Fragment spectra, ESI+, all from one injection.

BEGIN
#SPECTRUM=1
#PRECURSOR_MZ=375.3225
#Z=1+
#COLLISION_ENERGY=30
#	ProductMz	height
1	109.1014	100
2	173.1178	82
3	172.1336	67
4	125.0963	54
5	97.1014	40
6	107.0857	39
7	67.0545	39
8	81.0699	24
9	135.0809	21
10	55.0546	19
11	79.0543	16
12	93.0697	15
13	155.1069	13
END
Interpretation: Precursor ion composition C20H43N2O4+; no structure assigned. Elutes at 1.1 min.
Peak assignments: 173.1178 C9H17O3+; 172.1336 C9H18NO2+; 155.1069 C9H15O2+; 135.0809 C9H11O+; 125.0963 C8H13O+; 109.1014 C8H13+; 107.0857 C8H11+; 97.1014 C7H13+; 93.0697 C7H9+; 81.0699 C6H9+; 79.0543 C6H7+; 67.0545 C5H7+; 55.0546 C4H7+

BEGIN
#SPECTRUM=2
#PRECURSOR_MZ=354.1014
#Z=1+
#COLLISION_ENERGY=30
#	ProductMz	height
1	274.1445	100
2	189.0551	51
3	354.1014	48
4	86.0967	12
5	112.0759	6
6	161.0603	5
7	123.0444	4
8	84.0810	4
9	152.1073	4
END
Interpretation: Likely formula C16H19NO6S ([M+H]+, ion C16H20NO6S+). Estimated probability 0.96. Elutes at 1.1 min.
Candidates for C16H19NO6S [M+H]+, with the chance of each: O=C(C=CC=Cc1ccc(O)c(OS(=O)(=O)O)c1)N1CCCCC1 (in silico) (8%); O=C(C=CC=Cc1ccc(OS(=O)(=O)O)c(O)c1)N1CCCCC1 (in silico) (7%); not listed (85%)
Peak assignments: 354.1014 C16H20NO6S+ (precursor); 274.1445 C16H20NO3+; 189.0551 C11H9O3+; 161.0603 C10H9O2+; 123.0444 C7H7O2+; 112.0759 C6H10NO+; 86.0967 C5H12N+; 84.0810 C5H10N+

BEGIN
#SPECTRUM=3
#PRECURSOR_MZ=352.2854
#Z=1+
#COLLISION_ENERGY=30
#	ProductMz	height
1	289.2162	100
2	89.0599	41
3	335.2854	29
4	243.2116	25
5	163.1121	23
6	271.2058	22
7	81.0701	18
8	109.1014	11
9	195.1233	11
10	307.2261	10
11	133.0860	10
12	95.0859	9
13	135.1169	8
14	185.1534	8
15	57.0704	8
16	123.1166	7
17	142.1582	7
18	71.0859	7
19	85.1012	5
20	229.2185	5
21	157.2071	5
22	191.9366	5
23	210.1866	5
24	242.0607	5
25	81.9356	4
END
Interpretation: Likely formula C21H34O3 ([M+NH4]+, ion C21H38NO3+). Estimated probability 0.92. Elutes at 1.1 min.
Peak assignments: 289.2162 C19H29O2+; 271.2058 C19H27O+; 243.2116 C18H27+; 210.1866 C13H24NO+; 185.1534 C11H21O2+; 163.1121 C11H15O+; 135.1169 C10H15+; 123.1166 C9H15+; 109.1014 C8H13+; 95.0859 C7H11+; 85.1012 C6H13+; 81.0701 C6H9+; 71.0859 C5H11+; 57.0704 C4H9+

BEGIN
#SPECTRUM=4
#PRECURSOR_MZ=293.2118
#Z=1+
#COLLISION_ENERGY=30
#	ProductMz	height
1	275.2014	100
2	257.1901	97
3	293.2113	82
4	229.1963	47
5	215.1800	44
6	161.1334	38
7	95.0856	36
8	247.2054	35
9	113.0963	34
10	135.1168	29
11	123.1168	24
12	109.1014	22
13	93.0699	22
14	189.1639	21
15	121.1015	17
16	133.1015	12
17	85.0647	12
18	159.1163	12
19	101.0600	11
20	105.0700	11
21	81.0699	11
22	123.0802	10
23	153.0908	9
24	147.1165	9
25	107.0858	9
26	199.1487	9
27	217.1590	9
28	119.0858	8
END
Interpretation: The ion is C18H29O3+. Estimated probability 0.99. Elutes at 1.1 min.
Peak assignments: 293.2113 C18H29O3+ (precursor); 275.2014 C18H27O2+; 257.1901 C18H25O+; 247.2054 C17H27O+; 229.1963 C17H25+; 217.1590 C15H21O+; 215.1800 C16H23+; 199.1487 C15H19+; 189.1639 C14H21+; 161.1334 C12H17+; 159.1163 C12H15+; 153.0908 C9H13O2+; 147.1165 C11H15+; 135.1168 C10H15+; 133.1015 C10H13+; 123.1168 C9H15+; 123.0802 C8H11O+; 121.1015 C9H13+; 119.0858 C9H11+; 113.0963 C7H13O+; 109.1014 C8H13+; 107.0858 C8H11+; 105.0700 C8H9+; 101.0600 C5H9O2+; 95.0856 C7H11+; 93.0699 C7H9+; 85.0647 C5H9O+; 81.0699 C6H9+

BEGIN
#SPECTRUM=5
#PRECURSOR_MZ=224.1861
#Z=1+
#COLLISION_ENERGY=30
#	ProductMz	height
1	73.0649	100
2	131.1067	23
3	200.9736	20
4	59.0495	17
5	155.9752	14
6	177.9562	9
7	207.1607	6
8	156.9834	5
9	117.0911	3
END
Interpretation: Likely formula C10H22O4 ([M+NH4]+, ion C10H26NO4+). Estimated probability 0.98. Elutes at 1.1 min.
Candidates for C10H22O4 [M+NH4]+, with the chance of each: COCC(C)OCC(C)OCC(C)O (25%); not listed (75%)
Peak assignments: 131.1067 C7H15O2+; 73.0649 C4H9O+; 59.0495 C3H7O+

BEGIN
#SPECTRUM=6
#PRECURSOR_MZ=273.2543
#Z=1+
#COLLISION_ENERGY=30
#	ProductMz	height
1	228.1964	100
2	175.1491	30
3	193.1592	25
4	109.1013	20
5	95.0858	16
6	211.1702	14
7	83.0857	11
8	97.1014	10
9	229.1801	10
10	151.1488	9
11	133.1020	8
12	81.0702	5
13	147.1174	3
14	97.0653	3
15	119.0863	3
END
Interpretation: The ion is C15H33N2O2+. This ion alone may not settle the call. Estimated probability 0.95. Elutes at 1.1 min.
Peak assignments: 228.1964 C13H26NO2+; 133.1020 C10H13+; 109.1013 C8H13+; 97.1014 C7H13+; 95.0858 C7H11+; 83.0857 C6H11+; 81.0702 C6H9+

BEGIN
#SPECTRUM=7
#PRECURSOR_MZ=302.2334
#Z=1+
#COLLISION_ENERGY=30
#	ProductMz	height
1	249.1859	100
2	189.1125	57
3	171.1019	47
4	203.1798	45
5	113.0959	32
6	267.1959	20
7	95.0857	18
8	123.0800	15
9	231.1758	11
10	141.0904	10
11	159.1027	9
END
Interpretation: Ion formula probably C16H32NO4+. Estimated probability 0.88. Elutes at 1.1 min.
Peak assignments: 267.1959 C16H27O3+; 249.1859 C16H25O2+; 231.1758 C16H23O+; 203.1798 C15H23+; 189.1125 C9H17O4+; 171.1019 C9H15O3+; 159.1027 C8H15O3+; 141.0904 C8H13O2+; 123.0800 C8H11O+; 113.0959 C7H13O+; 95.0857 C7H11+

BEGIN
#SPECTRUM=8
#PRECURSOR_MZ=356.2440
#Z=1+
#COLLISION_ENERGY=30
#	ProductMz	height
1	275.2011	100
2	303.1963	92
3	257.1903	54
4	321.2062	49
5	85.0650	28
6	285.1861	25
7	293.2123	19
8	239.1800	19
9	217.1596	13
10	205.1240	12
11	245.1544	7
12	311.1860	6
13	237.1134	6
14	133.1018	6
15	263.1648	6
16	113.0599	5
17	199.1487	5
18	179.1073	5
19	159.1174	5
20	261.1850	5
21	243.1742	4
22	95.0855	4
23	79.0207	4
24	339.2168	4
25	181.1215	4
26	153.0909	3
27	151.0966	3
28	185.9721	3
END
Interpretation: The ion is C19H34NO5+. Estimated probability 1.00. Elutes at 1.1 min.
Peak assignments: 321.2062 C19H29O4+; 311.1860 C17H27O5+; 303.1963 C19H27O3+; 293.2123 C18H29O3+; 285.1861 C19H25O2+; 275.2011 C18H27O2+; 263.1648 C16H23O3+; 261.1850 C17H25O2+; 257.1903 C18H25O+; 245.1544 C16H21O2+; 243.1742 C17H23O+; 239.1800 C18H23+; 179.1073 C11H15O2+; 159.1174 C12H15+; 133.1018 C10H13+; 113.0599 C6H9O2+; 85.0650 C5H9O+

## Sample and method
Sample origin: Homo sapiens
Acquired on: Thermo Q Exactive Plus Orbitrap
Time: time point 6
Material: jejunum lumen supernatant
Method: HILIC, positive mode
Run details: factor: Time point 6
Title: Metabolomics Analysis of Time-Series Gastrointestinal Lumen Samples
